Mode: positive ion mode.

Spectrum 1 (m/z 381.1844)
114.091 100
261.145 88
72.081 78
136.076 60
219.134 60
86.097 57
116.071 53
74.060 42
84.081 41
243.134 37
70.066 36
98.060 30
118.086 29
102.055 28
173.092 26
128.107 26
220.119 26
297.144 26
Likely formula C15H28N2O9 ([M+H]+, ion C15H29N2O9+). Estimated probability 0.92. Elutes at 0.6 min.
Peak assignments: m/z 70.066 C4H8N+; m/z 72.081 C4H10N+; m/z 74.060 C3H8NO+; m/z 84.081 C5H10N+; m/z 86.097 C5H12N+; m/z 98.060 C5H8NO+; m/z 102.055 C4H8NO2+; m/z 114.091 C6H12NO+; m/z 116.071 C5H10NO2+; m/z 118.086 C5H12NO2+; m/z 128.107 C7H14NO+; m/z 136.076 C8H10NO+; m/z 173.092 C7H13N2O3+; m/z 219.134 C9H19N2O4+; m/z 220.119 C12H16N2O2+•; m/z 243.134 C11H19N2O4+; m/z 261.145 C11H21N2O5+; m/z 297.144 C14H21N2O5+

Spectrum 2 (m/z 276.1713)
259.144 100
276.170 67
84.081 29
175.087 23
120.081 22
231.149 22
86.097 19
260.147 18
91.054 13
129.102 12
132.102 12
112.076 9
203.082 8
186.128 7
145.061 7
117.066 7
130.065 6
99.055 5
The ion is C15H22N3O2+. Class: Carboxylic acids and derivatives. Estimated probability 1.00. Elutes at 0.6 min.
Peak assignments: m/z 84.081 C5H10N+; m/z 86.097 C5H12N+; m/z 91.054 C7H7+; m/z 99.055 C4H7N2O+; m/z 112.076 C6H10NO+; m/z 117.066 C4H9N2O2+; m/z 120.081 C8H10N+; m/z 129.102 C6H13N2O+; m/z 130.065 C9H8N+; m/z 132.102 C6H14NO2+; m/z 175.087 C10H11N2O+; m/z 186.128 C13H16N+; m/z 203.082 C11H11N2O2+; m/z 231.149 C14H19N2O+; m/z 259.144 C15H19N2O2+; m/z 276.170 C15H22N3O2+ precursor
Candidates for C15H21N3O2 [M+H]+, with the chance of each: 3-(4-aminobutyl)-6-benzylpiperazine-2,5-dione, NCCCCC1NC(=O)C(Cc2ccccc2)NC1=O: 0.41; something else: 0.59

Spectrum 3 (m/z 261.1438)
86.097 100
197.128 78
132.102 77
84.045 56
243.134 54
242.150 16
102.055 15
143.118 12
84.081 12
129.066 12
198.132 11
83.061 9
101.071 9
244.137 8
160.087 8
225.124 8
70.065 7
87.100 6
The ion is C11H21N2O5+. Estimated probability 1.00. Elutes at 0.7 min.
Peak assignments: m/z 70.065 C4H8N+; m/z 83.061 C4H7N2+; m/z 84.045 C4H6NO+; m/z 84.081 C5H10N+; m/z 86.097 C5H12N+; m/z 101.071 C4H9N2O+; m/z 102.055 C4H8NO2+; m/z 129.066 C5H9N2O2+; m/z 132.102 C6H14NO2+; m/z 143.118 C7H15N2O+; m/z 197.128 C10H17N2O2+; m/z 225.124 C11H17N2O3+; m/z 243.134 C11H19N2O4+

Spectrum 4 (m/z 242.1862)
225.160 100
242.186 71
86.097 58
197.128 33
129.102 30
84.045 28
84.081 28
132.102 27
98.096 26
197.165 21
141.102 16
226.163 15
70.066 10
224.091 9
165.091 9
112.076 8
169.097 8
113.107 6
The ion is C12H24N3O2+. Estimated probability 0.96. Elutes at 0.7 min.
Peak assignments: m/z 70.066 C4H8N+; m/z 84.045 C4H6NO+; m/z 84.081 C5H10N+; m/z 86.097 C5H12N+; m/z 98.096 C6H12N+; m/z 112.076 C6H10NO+; m/z 113.107 C6H13N2+; m/z 129.102 C6H13N2O+; m/z 132.102 C6H14NO2+; m/z 141.102 C7H13N2O+; m/z 169.097 C8H13N2O2+; m/z 197.128 C10H17N2O2+; m/z 197.165 C11H21N2O+; m/z 225.160 C12H21N2O2+; m/z 242.186 C12H24N3O2+ precursor

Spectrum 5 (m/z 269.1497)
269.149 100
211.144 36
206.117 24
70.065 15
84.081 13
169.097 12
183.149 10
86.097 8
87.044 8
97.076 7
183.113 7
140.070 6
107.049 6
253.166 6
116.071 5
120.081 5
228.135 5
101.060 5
Likely formula C13H20N2O4 ([M+H]+, ion C13H21N2O4+). Estimated probability 0.74. Elutes at 0.7 min.
Peak assignments: m/z 70.065 C4H8N+; m/z 84.081 C5H10N+; m/z 86.097 C5H12N+; m/z 87.044 C4H7O2+; m/z 97.076 C5H9N2+; m/z 101.060 C5H9O2+; m/z 107.049 C7H7O+; m/z 116.071 C5H10NO2+; m/z 120.081 C8H10N+; m/z 140.070 C7H10NO2+; m/z 169.097 C8H13N2O2+; m/z 183.113 C9H15N2O2+; m/z 183.149 C10H19N2O+; m/z 206.117 C12H16NO2+; m/z 211.144 C11H19N2O2+; m/z 269.149 C13H21N2O4+ precursor
Candidates for C13H20N2O4 [M+H]+, with the chance of each: NCCCCNC(Cc1ccc(O)c(O)c1)C(=O)O (in silico): 0.17; C#CC1CCOC1C(=O)NCCCCC(N)C(=O)O: 0.05; something else: 0.78

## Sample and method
Source: Mus musculus
Instrument: Q Exactive
Study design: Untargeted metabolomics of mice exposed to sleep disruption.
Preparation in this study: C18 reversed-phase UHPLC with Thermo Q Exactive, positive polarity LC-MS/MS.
Strain: C57BL/6N
Method: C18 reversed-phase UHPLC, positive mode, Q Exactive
Treatment: sleep disruption (group not specified)
Title: ONR MouseStudy
